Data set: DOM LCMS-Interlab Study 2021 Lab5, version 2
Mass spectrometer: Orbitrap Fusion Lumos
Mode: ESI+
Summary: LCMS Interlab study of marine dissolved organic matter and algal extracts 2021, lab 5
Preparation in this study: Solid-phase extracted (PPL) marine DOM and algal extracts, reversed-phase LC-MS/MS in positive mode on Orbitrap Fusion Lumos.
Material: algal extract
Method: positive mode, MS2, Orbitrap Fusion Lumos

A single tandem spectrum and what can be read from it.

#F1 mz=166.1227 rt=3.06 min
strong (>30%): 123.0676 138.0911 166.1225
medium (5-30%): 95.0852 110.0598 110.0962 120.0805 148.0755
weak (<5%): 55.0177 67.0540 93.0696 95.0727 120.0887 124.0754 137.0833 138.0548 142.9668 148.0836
The ion is C10H16NO+.
Fragment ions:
- 166.1225 precursor
- 138.0911 C8H12NO+
- 124.0754 C7H10NO+
- 123.0676 C7H9NO+•
- 120.0805 C8H10N+
- 110.0962 C7H12N+
- 110.0598 C6H8NO+
- 95.0852 C7H11+
- 93.0696 C7H9+
- 67.0540 C5H7+
- 55.0177 C3H3O+
